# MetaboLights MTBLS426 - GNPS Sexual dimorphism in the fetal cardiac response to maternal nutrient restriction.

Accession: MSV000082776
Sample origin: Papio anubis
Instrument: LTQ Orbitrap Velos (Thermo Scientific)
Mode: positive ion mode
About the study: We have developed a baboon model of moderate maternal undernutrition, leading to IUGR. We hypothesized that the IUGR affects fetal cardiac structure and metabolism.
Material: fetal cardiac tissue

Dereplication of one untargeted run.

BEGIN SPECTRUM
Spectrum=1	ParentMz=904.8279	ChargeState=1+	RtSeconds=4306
605.5499 / 1.00 [C39H73O4+]; 603.5353 / 0.50 [C39H71O4+]; 606.5538 / 0.22
265.2527 / 0.17 [C18H33O+]; 95.0851 / 0.15 [C7H11+]; 604.5422 / 0.14 [C39H72O4+•]
631.5684 / 0.14 [C41H75O4+]; 577.5178 / 0.14 [C37H69O4+]; 109.1011 / 0.13 [C8H13+]
97.1010 / 0.11 [C7H13+]; 135.1163 / 0.10 [C10H15+]; 121.1008 / 0.09 [C9H13+]
149.1315 / 0.07 [C11H17+]; 123.1167 / 0.06 [C9H15+]; 111.1167 / 0.06 [C8H15+]
247.2410 / 0.05 [C18H31+]; 632.5649 / 0.05; 578.5254 / 0.04
249.2576 / 0.03; 384.2170 / 0.03; 266.2545 / 0.03
138.9351 / 0.03
END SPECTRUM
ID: Level 3: TG 54:2 | C57H106O6 | [M+NH4]+.

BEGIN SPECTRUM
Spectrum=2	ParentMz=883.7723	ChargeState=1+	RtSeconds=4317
883.7715 / 1.00 [precursor]; 577.5188 / 0.10; 599.5007 / 0.10 [C37H68NaO4+]
627.5321 / 0.10 [C39H72NaO4+]; 605.5505 / 0.10 [C39H73O4+]; 579.5341 / 0.08
601.5170 / 0.06; 95.0852 / 0.01 [C7H11+]; 265.2528 / 0.01 [C18H33O+]
109.1008 / 0.01 [C8H13+]; 582.5411 / 0.01; 581.5376 / 0.01
239.2370 / 0.01 [C16H31O+]; 609.5621 / 0.01; 583.5443 / 0.01
580.5295 / 0.01; 97.1008 / 0.01 [C7H13+]; 123.1168 / 0.01 [C9H15+]
267.2678 / 0.01 [C18H35O+]
END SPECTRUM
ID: Ion C55H104NaO6+, likely [M+Na]+ of C55H104O6; structure open. Class: Glycerolipids. (p = 0.97)

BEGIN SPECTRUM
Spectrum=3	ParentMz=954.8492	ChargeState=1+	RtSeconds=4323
607.5654 / 1.00 [C39H75O4+]; 653.5496 / 0.56 [C43H73O4+]; 95.0851 / 0.21 [C7H11+]
341.3051 / 0.18 [C21H41O3+]; 109.1008 / 0.15 [C8H13+]; 97.1010 / 0.10 [C7H13+]
133.1013 / 0.10 [C10H13+]; 295.2423 / 0.09 [C22H31+]; 123.1166 / 0.09 [C9H15+]
267.2676 / 0.09 [C18H35O+]; 119.0851 / 0.09 [C9H11+]; 313.2521 / 0.08 [C22H33O+]
203.1784 / 0.08 [C15H23+]; 91.0539 / 0.08 [C7H7+]; 131.0853 / 0.07 [C10H11+]
105.0697 / 0.07 [C8H9+]; 633.5834 / 0.06; 111.1167 / 0.05 [C8H15+]
171.1166 / 0.05 [C13H15+]; 93.0694 / 0.05 [C7H9+]; 201.1632 / 0.05 [C15H21+]
145.1014 / 0.05 [C11H13+]
END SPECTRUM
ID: Lipid: TG 58:5 (C61H108O6, [M+NH4]+).

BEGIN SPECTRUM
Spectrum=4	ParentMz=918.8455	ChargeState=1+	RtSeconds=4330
619.5655 / 1.00 [C40H75O4+]; 617.5504 / 0.49 [C40H73O4+]; 605.5505 / 0.46 [C39H73O4+]
603.5345 / 0.26 [C39H71O4+]; 95.0853 / 0.20 [C7H11+]; 620.5690 / 0.20
265.2524 / 0.18 [C18H33O+]; 645.5817 / 0.16 [C42H77O4+]; 109.1010 / 0.16 [C8H13+]
591.5342 / 0.13 [C38H71O4+]; 577.5185 / 0.13 [C37H69O4+]; 97.1009 / 0.12 [C7H13+]
631.5652 / 0.11 [C41H75O4+]; 618.5529 / 0.10; 135.1168 / 0.10 [C10H15+]
606.5538 / 0.09; 123.1167 / 0.09 [C9H15+]; 121.1011 / 0.09 [C9H13+]
279.2680 / 0.07 [C19H35O+]; 111.1167 / 0.07 [C8H15+]; 247.2422 / 0.06 [C18H31+]
149.1325 / 0.06 [C11H17+]
END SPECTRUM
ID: triacylglycerol; TG 55:2; C58H108O6; [M+NH4]+.

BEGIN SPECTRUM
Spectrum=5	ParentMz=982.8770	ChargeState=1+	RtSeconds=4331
683.5975 / 1.00 [C45H79O4+]; 685.6129 / 0.81 [C45H81O4+]; 95.0853 / 0.53 [C7H11+]
605.5505 / 0.51 [C39H73O4+]; 681.5818 / 0.50 [C45H77O4+]; 109.1010 / 0.38 [C8H13+]
601.5201 / 0.37 [C39H69O4+]; 121.1010 / 0.30 [C9H13+]; 577.5184 / 0.28 [C37H69O4+]
135.1167 / 0.27 [C10H15+]; 603.5347 / 0.26 [C39H71O4+]; 709.6124 / 0.25 [C47H81O4+]
599.5035 / 0.24 [C39H67O4+]; 265.2524 / 0.23 [C18H33O+]; 343.3002 / 0.21 [C24H39O+]
97.1009 / 0.20 [C7H13+]; 123.1167 / 0.20 [C9H15+]; 149.1324 / 0.16 [C11H17+]
133.1011 / 0.15 [C10H13+]; 263.2368 / 0.14 [C18H31O+]; 93.0695 / 0.14 [C7H9+]
107.0853 / 0.13 [C8H11+]
END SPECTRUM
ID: triacylglycerol; TG 60:5; C63H112O6; [M+NH4]+.

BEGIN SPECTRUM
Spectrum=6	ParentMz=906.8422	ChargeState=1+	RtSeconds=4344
605.5507 / 1.00 [C39H73O4+]; 607.5652 / 0.41 [C39H75O4+]; 95.0852 / 0.11 [C7H11+]
603.5364 / 0.11; 625.5101 / 0.10; 97.1009 / 0.08 [C7H13+]
265.2530 / 0.07 [C18H33O+]; 633.5786 / 0.07 [C41H77O4+]; 109.1009 / 0.06 [C8H13+]
267.2681 / 0.06 [C18H35O+]; 123.1167 / 0.05 [C9H15+]; 606.5542 / 0.04
604.5394 / 0.04; 135.1168 / 0.04; 247.2406 / 0.04
111.1160 / 0.04; 579.5358 / 0.04; 577.5075 / 0.03
107.0847 / 0.03; 623.4899 / 0.03; 632.6373 / 0.02
137.1298 / 0.02
END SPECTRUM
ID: Level 3: TG 54:1 | C57H108O6 | [M+NH4]+. Sum composition; the individual chains are not resolved.

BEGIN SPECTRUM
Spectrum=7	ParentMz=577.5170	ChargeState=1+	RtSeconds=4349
577.5185 / 1.00 [precursor]; 95.0853 / 0.60 [C7H11+]; 109.1010 / 0.43 [C8H13+]
97.1009 / 0.26 [C7H13+]; 135.1168 / 0.26 [C10H15+]; 121.1011 / 0.23 [C9H13+]
265.2524 / 0.20 [C18H33O+]; 123.1167 / 0.20 [C9H15+]; 239.2369 / 0.14 [C16H31O+]
149.1324 / 0.14 [C11H17+]; 111.1167 / 0.12 [C8H15+]; 247.2421 / 0.11 [C18H31+]
137.1324 / 0.10 [C10H17+]; 107.0854 / 0.08 [C8H11+]; 93.0696 / 0.08 [C7H9+]
151.1481 / 0.07 [C11H19+]; 165.1635 / 0.06 [C12H21+]; 163.1482 / 0.05 [C12H19+]
125.1325 / 0.03 [C9H17+]; 221.2263 / 0.03 [C16H29+]; 153.1274 / 0.03 [C10H17O+]
139.1119 / 0.03 [C9H15O+]
END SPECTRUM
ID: The ion is C37H69O4+. (p = 1.00)

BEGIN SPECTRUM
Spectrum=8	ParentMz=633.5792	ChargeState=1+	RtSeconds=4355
95.0853 / 1.00 [C7H11+]; 109.1010 / 0.64 [C8H13+]; 97.1009 / 0.44 [C7H13+]
121.1011 / 0.37 [C9H13+]; 135.1168 / 0.35 [C10H15+]; 123.1167 / 0.29 [C9H15+]
111.1167 / 0.20 [C8H15+]; 633.5815 / 0.17 [precursor]; 93.0696 / 0.17 [C7H9+]
149.1324 / 0.17 [C11H17+]; 107.0854 / 0.15 [C8H11+]; 137.1324 / 0.11 [C10H17+]
265.2525 / 0.08 [C18H33O+]; 247.2420 / 0.06 [C18H31+]; 163.1479 / 0.06 [C12H19+]
151.1482 / 0.06 [C11H19+]; 165.1637 / 0.04 [C12H21+]; 96.0885 / 0.04
125.1324 / 0.04; 111.0803 / 0.04; 110.1043 / 0.03
99.0802 / 0.03
END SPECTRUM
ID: Tentative composition C41H77O4+. (p = 0.81)

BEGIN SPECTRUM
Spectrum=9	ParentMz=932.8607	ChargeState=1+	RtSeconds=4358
633.5814 / 1.00 [C41H77O4+]; 631.5655 / 0.71 [C41H75O4+]; 603.5343 / 0.50 [C39H71O4+]
605.5504 / 0.34 [C39H73O4+]; 659.5970 / 0.29 [C43H79O4+]; 95.0852 / 0.26 [C7H11+]
635.5970 / 0.22 [C41H79O4+]; 109.1009 / 0.20 [C8H13+]; 265.2523 / 0.18 [C18H33O+]
577.5180 / 0.15 [C37H69O4+]; 634.5851 / 0.15; 97.1009 / 0.13 [C7H13+]
123.1167 / 0.12 [C9H15+]; 575.5031 / 0.12 [C37H67O4+]; 632.5694 / 0.11
607.5657 / 0.11 [C39H75O4+]; 135.1167 / 0.10 [C10H15+]; 121.1011 / 0.10 [C9H13+]
111.1166 / 0.08 [C8H15+]; 604.5388 / 0.07; 149.1323 / 0.06 [C11H17+]
661.6136 / 0.06 [C43H81O4+]
END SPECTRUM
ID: Lipid: TG 56:2 (C59H110O6, [M+NH4]+).

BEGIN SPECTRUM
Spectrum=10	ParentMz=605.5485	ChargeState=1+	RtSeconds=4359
605.5506 / 1.00 [precursor]; 95.0852 / 0.52 [C7H11+]; 109.1010 / 0.39 [C8H13+]
97.1009 / 0.27 [C7H13+]; 135.1168 / 0.23 [C10H15+]; 265.2524 / 0.21 [C18H33O+]
121.1011 / 0.21 [C9H13+]; 123.1167 / 0.19 [C9H15+]; 111.1167 / 0.16 [C8H15+]
149.1324 / 0.12 [C11H17+]; 247.2420 / 0.11 [C18H31+]; 267.2683 / 0.09 [C18H35O+]
137.1324 / 0.09 [C10H17+]; 107.0854 / 0.06 [C8H11+]; 93.0696 / 0.06 [C7H9+]
151.1481 / 0.06 [C11H19+]; 165.1637 / 0.05 [C12H21+]; 163.1479 / 0.04 [C12H19+]
125.1323 / 0.03 [C9H17+]; 153.1274 / 0.03 [C10H17O+]; 249.2570 / 0.03 [C18H33+]
139.1116 / 0.02 [C9H15O+]
END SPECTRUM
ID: The ion is C39H73O4+. (p = 0.96)

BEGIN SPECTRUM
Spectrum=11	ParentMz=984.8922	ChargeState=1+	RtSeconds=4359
685.6125 / 1.00 [C45H81O4+]; 687.6284 / 0.69 [C45H83O4+]; 603.5345 / 0.64 [C39H71O4+]
601.5194 / 0.44 [C39H69O4+]; 95.0853 / 0.43 [C7H11+]; 109.1010 / 0.31 [C8H13+]
683.5974 / 0.28 [C45H79O4+]; 265.2523 / 0.21 [C18H33O+]; 121.1011 / 0.21 [C9H13+]
123.1167 / 0.18 [C9H15+]; 135.1168 / 0.17 [C10H15+]; 97.1009 / 0.16 [C7H13+]
263.2369 / 0.13 [C18H31O+]; 711.6269 / 0.12 [C47H83O4+]; 349.3469 / 0.11 [C24H45O+]
149.1325 / 0.11 [C11H17+]; 347.3299 / 0.10 [C24H43O+]; 111.1165 / 0.10 [C8H15+]
575.5044 / 0.09 [C37H67O4+]; 93.0695 / 0.08 [C7H9+]; 107.0853 / 0.08 [C8H11+]
137.1326 / 0.08 [C10H17+]
END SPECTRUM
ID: [M+NH4]+ of TG 60:4, C63H114O6 (rule-based lipid annotation).

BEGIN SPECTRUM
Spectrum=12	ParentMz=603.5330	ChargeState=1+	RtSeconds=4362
603.5340 / 1.00 [precursor]; 265.2525 / 0.13 [C18H33O+]; 95.0853 / 0.10 [C7H11+]
109.1010 / 0.07 [C8H13+]; 135.1168 / 0.07 [C10H15+]; 121.1011 / 0.06 [C9H13+]
97.1009 / 0.06 [C7H13+]; 247.2421 / 0.05 [C18H31+]; 123.1167 / 0.04 [C9H15+]
149.1325 / 0.04 [C11H17+]; 111.1167 / 0.03 [C8H15+]; 263.2369 / 0.03 [C18H31O+]
137.1324 / 0.02 [C10H17+]; 163.1482 / 0.02 [C12H19+]; 151.1482 / 0.02 [C11H19+]
107.0853 / 0.02 [C8H11+]; 165.1636 / 0.02 [C12H21+]; 93.0696 / 0.01 [C7H9+]
153.1274 / 0.01 [C10H17O+]; 267.2681 / 0.01 [C18H35O+]; 245.2262 / 0.01 [C18H29+]
339.2895 / 0.01 [C21H39O3+]
END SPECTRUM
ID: The ion is C39H71O4+. Class: Glycerolipids. (p = 1.00)

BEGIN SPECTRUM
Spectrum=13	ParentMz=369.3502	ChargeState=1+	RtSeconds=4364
369.3518 / 1.00 [precursor]; 147.1169 / 0.14 [C11H15+]; 161.1325 / 0.13 [C12H17+]
135.1169 / 0.10 [C10H15+]; 243.2107 / 0.06 [C18H27+]; 109.1010 / 0.06 [C8H13+]
175.1481 / 0.06 [C13H19+]; 259.2421 / 0.06 [C19H31+]; 149.1325 / 0.06 [C11H17+]
215.1793 / 0.06 [C16H23+]; 189.1639 / 0.04 [C14H21+]; 257.2265 / 0.04 [C19H29+]
95.0853 / 0.04 [C7H11+]; 287.2733 / 0.04 [C21H35+]; 203.1795 / 0.04 [C15H23+]
233.2264 / 0.04 [C17H29+]; 273.2578 / 0.04 [C20H33+]; 123.1168 / 0.04 [C9H15+]
229.1950 / 0.03 [C17H25+]; 247.2422 / 0.03 [C18H31+]; 121.1011 / 0.03 [C9H13+]
163.1482 / 0.03 [C12H19+]
END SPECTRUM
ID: The ion is C27H45+. (p = 1.00)

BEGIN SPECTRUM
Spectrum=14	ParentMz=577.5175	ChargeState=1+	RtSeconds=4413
577.5183 / 1.00 [precursor]; 95.0853 / 0.59 [C7H11+]; 109.1010 / 0.40 [C8H13+]
97.1010 / 0.25 [C7H13+]; 121.1011 / 0.22 [C9H13+]; 123.1167 / 0.22 [C9H15+]
265.2525 / 0.21 [C18H33O+]; 135.1168 / 0.20 [C10H15+]; 239.2369 / 0.14 [C16H31O+]
149.1324 / 0.12 [C11H17+]; 111.1167 / 0.11 [C8H15+]; 247.2421 / 0.10 [C18H31+]
137.1325 / 0.09 [C10H17+]; 151.1482 / 0.07 [C11H19+]; 93.0696 / 0.06 [C7H9+]
107.0854 / 0.06 [C8H11+]; 165.1638 / 0.05 [C12H21+]; 163.1480 / 0.05 [C12H19+]
221.2258 / 0.03 [C16H29+]; 153.1278 / 0.03 [C10H17O+]; 125.1323 / 0.03 [C9H17+]
139.1118 / 0.03 [C9H15O+]
END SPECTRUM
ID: The ion is C37H69O4+. Class: Glycerolipids. (p = 1.00)

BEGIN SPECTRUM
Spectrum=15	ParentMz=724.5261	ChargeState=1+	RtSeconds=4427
361.2736 / 1.00 [C23H37O3+]; 364.2608 / 0.36 [C18H39NO4P+]; 266.2842 / 0.24 [C18H36N+]
203.1792 / 0.18 [C15H23+]; 119.0854 / 0.15 [C9H11+]; 133.1012 / 0.10 [C10H13+]
95.0853 / 0.10 [C7H11+]; 129.0545 / 0.10 [C6H9O3+]; 269.2259 / 0.09 [C20H29+]
121.1011 / 0.09 [C9H13+]; 93.0696 / 0.08 [C7H9+]; 105.0697 / 0.08 [C8H9+]
131.0856 / 0.08 [C10H11+]; 107.0852 / 0.07 [C8H11+]; 157.1011 / 0.05 [C12H13+]
147.1168 / 0.05 [C11H15+]; 171.1167 / 0.05 [C13H15+]; 117.0699 / 0.05 [C9H9+]
161.1323 / 0.04 [C12H17+]; 109.1009 / 0.04 [C8H13+]; 185.1325 / 0.04 [C14H17+]
145.1011 / 0.04 [C11H13+]
END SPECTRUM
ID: The ion is C41H75NO7P+. Class: Glycerophospholipids. (p = 1.00)

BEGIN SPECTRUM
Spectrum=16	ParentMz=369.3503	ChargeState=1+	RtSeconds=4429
369.3514 / 1.00 [precursor]; 147.1167 / 0.13 [C11H15+]; 161.1324 / 0.13 [C12H17+]
135.1168 / 0.10 [C10H15+]; 109.1010 / 0.06 [C8H13+]; 243.2106 / 0.06 [C18H27+]
175.1479 / 0.06 [C13H19+]; 215.1792 / 0.06 [C16H23+]; 259.2418 / 0.05 [C19H31+]
149.1324 / 0.05 [C11H17+]; 189.1637 / 0.05 [C14H21+]; 95.0852 / 0.05 [C7H11+]
203.1792 / 0.04 [C15H23+]; 257.2261 / 0.04 [C19H29+]; 233.2263 / 0.04 [C17H29+]
229.1950 / 0.04 [C17H25+]; 287.2730 / 0.04 [C21H35+]; 273.2574 / 0.03 [C20H33+]
123.1167 / 0.03 [C9H15+]; 163.1481 / 0.03 [C12H19+]; 247.2417 / 0.03 [C18H31+]
121.1010 / 0.03 [C9H13+]
END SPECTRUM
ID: The ion is C27H45+. Class: Steroids and steroid derivatives. (p = 1.00)

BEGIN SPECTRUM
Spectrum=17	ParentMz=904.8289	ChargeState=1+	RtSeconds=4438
605.5494 / 1.00 [C39H73O4+]; 603.5341 / 0.65 [C39H71O4+]; 265.2524 / 0.17 [C18H33O+]
95.0852 / 0.13 [C7H11+]; 109.1009 / 0.09 [C8H13+]; 607.5639 / 0.08 [C39H75O4+]
121.1011 / 0.07 [C9H13+]; 135.1167 / 0.07 [C10H15+]; 97.1009 / 0.07 [C7H13+]
604.5376 / 0.07; 247.2419 / 0.06 [C18H31+]; 123.1167 / 0.06 [C9H15+]
267.2684 / 0.05 [C18H35O+]; 111.1167 / 0.04 [C8H15+]; 631.5642 / 0.04 [C41H75O4+]
149.1324 / 0.04 [C11H17+]; 577.5184 / 0.04; 339.2895 / 0.03
137.1324 / 0.03; 341.3046 / 0.03; 151.1479 / 0.03
184.0730 / 0.02
END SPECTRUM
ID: Lipid: TG 54:2 (C57H106O6, [M+NH4]+).

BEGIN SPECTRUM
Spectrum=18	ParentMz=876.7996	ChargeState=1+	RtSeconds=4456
577.5185 / 1.00 [C37H69O4+]; 603.5343 / 0.58 [C39H71O4+]; 265.2527 / 0.16 [C18H33O+]
575.5042 / 0.11 [C37H67O4+]; 95.0853 / 0.10 [C7H11+]; 109.1011 / 0.08 [C8H13+]
579.5330 / 0.07 [C37H71O4+]; 135.1169 / 0.06 [C10H15+]; 121.1012 / 0.06 [C9H13+]
239.2369 / 0.05 [C16H31O+]; 97.1010 / 0.05 [C7H13+]; 247.2420 / 0.05 [C18H31+]
123.1168 / 0.05 [C9H15+]; 605.5498 / 0.04 [C39H73O4+]; 149.1326 / 0.03
111.1167 / 0.03; 339.2892 / 0.03; 137.1326 / 0.02
184.0734 / 0.02; 576.5103 / 0.02; 313.2740 / 0.02
578.5240 / 0.02
END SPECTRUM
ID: Lipid: TG 52:2 (C55H102O6, [M+NH4]+). Only the total of carbons and double bonds is known.

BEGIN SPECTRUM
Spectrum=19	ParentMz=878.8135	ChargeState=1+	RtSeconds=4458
605.5495 / 1.00 [C39H73O4+]; 577.5187 / 0.95 [C37H69O4+]; 579.5330 / 0.92 [C37H71O4+]
578.5227 / 0.19; 95.0853 / 0.17 [C7H11+]; 265.2527 / 0.16 [C18H33O+]
109.1011 / 0.13 [C8H13+]; 184.0733 / 0.12; 604.5384 / 0.11
97.1010 / 0.09 [C7H13+]; 239.2369 / 0.09 [C16H31O+]; 123.1169 / 0.08 [C9H15+]
135.1170 / 0.07 [C10H15+]; 121.1011 / 0.06 [C9H13+]; 111.1167 / 0.06 [C8H15+]
247.2423 / 0.06 [C18H31+]; 267.2690 / 0.06 [C18H35O+]; 137.1325 / 0.04 [C10H17+]
149.1325 / 0.04; 313.2737 / 0.03; 341.3060 / 0.03
266.2563 / 0.03
END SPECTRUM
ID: Level 3: TG 52:1 | C55H104O6 | [M+NH4]+.

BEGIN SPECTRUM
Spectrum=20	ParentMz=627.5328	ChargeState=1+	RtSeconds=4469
341.3046 / 1.00 [C21H41O3+]; 627.5322 / 0.49 [precursor]; 95.0851 / 0.33 [C7H11+]
203.1794 / 0.25 [C15H23+]; 119.0856 / 0.24 [C9H11+]; 109.1009 / 0.22 [C8H13+]
133.1011 / 0.17 [C10H13+]; 91.0539 / 0.17 [C7H7+]; 105.0697 / 0.13 [C8H9+]
395.3167 / 0.12 [C24H43O4+]; 93.0695 / 0.11 [C7H9+]; 121.1013 / 0.10 [C9H13+]
97.1010 / 0.10 [C7H13+]; 147.1169 / 0.09 [C11H15+]; 123.1169 / 0.08 [C9H15+]
117.0694 / 0.08 [C9H9+]; 107.0850 / 0.07 [C8H11+]; 131.0848 / 0.07 [C10H11+]
269.2267 / 0.07 [C20H29+]; 267.2677 / 0.07 [C18H35O+]; 161.1321 / 0.07 [C12H17+]
137.1327 / 0.06 [C10H17+]
END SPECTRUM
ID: Ion C41H71O4+, likely [M+H-H2O]+ of C41H72O5; structure open. (p = 0.94)

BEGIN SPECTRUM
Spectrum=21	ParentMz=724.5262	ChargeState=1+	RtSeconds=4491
361.2736 / 1.00 [C23H37O3+]; 364.2609 / 0.39 [C18H39NO4P+]; 266.2842 / 0.23 [C18H36N+]
203.1793 / 0.18 [C15H23+]; 119.0854 / 0.15 [C9H11+]; 129.0546 / 0.12 [C6H9O3+]
133.1011 / 0.10 [C10H13+]; 121.1010 / 0.09 [C9H13+]; 269.2265 / 0.09 [C20H29+]
95.0853 / 0.08 [C7H11+]; 107.0852 / 0.07 [C8H11+]; 93.0696 / 0.07 [C7H9+]
105.0697 / 0.07 [C8H9+]; 147.1168 / 0.07 [C11H15+]; 131.0854 / 0.06 [C10H11+]
157.1013 / 0.06 [C12H13+]; 171.1167 / 0.05 [C13H15+]; 145.1012 / 0.05 [C11H13+]
109.1009 / 0.04 [C8H13+]; 117.0698 / 0.04 [C9H9+]; 161.1324 / 0.04 [C12H17+]
135.1166 / 0.04 [C10H15+]
END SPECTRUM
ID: The ion is C41H75NO7P+. (p = 1.00)

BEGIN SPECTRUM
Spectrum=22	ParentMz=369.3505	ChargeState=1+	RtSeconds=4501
369.3515 / 1.00 [precursor]; 147.1168 / 0.18 [C11H15+]; 161.1325 / 0.18 [C12H17+]
135.1168 / 0.13 [C10H15+]; 109.1010 / 0.09 [C8H13+]; 175.1481 / 0.08 [C13H19+]
259.2420 / 0.08 [C19H31+]; 149.1325 / 0.07 [C11H17+]; 243.2106 / 0.07 [C18H27+]
95.0853 / 0.07 [C7H11+]; 215.1792 / 0.07 [C16H23+]; 203.1794 / 0.06 [C15H23+]
257.2264 / 0.05 [C19H29+]; 233.2265 / 0.05 [C17H29+]; 189.1637 / 0.05 [C14H21+]
287.2729 / 0.05 [C21H35+]; 229.1949 / 0.04 [C17H25+]; 123.1167 / 0.04 [C9H15+]
273.2578 / 0.04 [C20H33+]; 163.1481 / 0.04 [C12H19+]; 121.1010 / 0.04 [C9H13+]
247.2421 / 0.04 [C18H31+]
END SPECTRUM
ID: The ion is C27H45+. (p = 1.00)

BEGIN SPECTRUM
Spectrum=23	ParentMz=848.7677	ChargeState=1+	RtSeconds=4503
575.5027 / 1.00 [C37H67O4+]; 549.4868 / 0.76 [C35H65O4+]; 577.5175 / 0.67 [C37H69O4+]
551.5022 / 0.20 [C35H67O4+]; 603.5325 / 0.12 [C39H71O4+]; 184.0730 / 0.12
265.2520 / 0.07 [C18H33O+]; 95.0851 / 0.06 [C7H11+]; 239.2372 / 0.05 [C16H31O+]
237.2212 / 0.05 [C16H29O+]; 109.1008 / 0.05 [C8H13+]; 547.4717 / 0.03
123.1166 / 0.03; 135.1167 / 0.03; 121.1010 / 0.02
149.1325 / 0.02; 97.1011 / 0.02; 313.2722 / 0.02
137.1322 / 0.02; 263.2365 / 0.02; 247.2412 / 0.02
219.2089 / 0.01
END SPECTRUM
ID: Level 3: TG 50:2 | C53H98O6 | [M+NH4]+.

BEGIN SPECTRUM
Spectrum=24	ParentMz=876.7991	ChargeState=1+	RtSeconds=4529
577.5181 / 1.00 [C37H69O4+]; 603.5341 / 0.60 [C39H71O4+]; 265.2525 / 0.16 [C18H33O+]
95.0852 / 0.11 [C7H11+]; 575.5038 / 0.11 [C37H67O4+]; 109.1010 / 0.09 [C8H13+]
579.5317 / 0.07 [C37H71O4+]; 239.2368 / 0.06 [C16H31O+]; 135.1168 / 0.06 [C10H15+]
247.2421 / 0.06 [C18H31+]; 121.1011 / 0.05 [C9H13+]; 123.1167 / 0.05 [C9H15+]
97.1009 / 0.05 [C7H13+]; 605.5491 / 0.05 [C39H73O4+]; 184.0732 / 0.03
149.1325 / 0.03; 339.2899 / 0.03; 111.1167 / 0.03
137.1323 / 0.02; 576.5098 / 0.02; 578.5229 / 0.02
313.2742 / 0.02
END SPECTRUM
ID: Lipid: TG 52:2 (C55H102O6, [M+NH4]+).

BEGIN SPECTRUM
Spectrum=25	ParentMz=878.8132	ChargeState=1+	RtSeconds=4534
605.5485 / 1.00 [C39H73O4+]; 579.5320 / 0.99 [C37H71O4+]; 577.5179 / 0.99 [C37H69O4+]
184.0730 / 0.41; 578.5219 / 0.25; 95.0852 / 0.24 [C7H11+]
265.2524 / 0.20 [C18H33O+]; 109.1010 / 0.16 [C8H13+]; 97.1009 / 0.13 [C7H13+]
239.2365 / 0.13 [C16H31O+]; 604.5396 / 0.10 [C39H72O4+•]; 135.1167 / 0.09 [C10H15+]
123.1166 / 0.09 [C9H15+]; 121.1011 / 0.08 [C9H13+]; 247.2422 / 0.07 [C18H31+]
111.1165 / 0.06 [C8H15+]; 137.1324 / 0.06 [C10H17+]; 149.1324 / 0.05 [C11H17+]
267.2686 / 0.04; 603.5312 / 0.04; 341.3054 / 0.04
151.1478 / 0.03
END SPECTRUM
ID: triacylglycerol; TG 52:1; C55H104O6; [M+NH4]+.
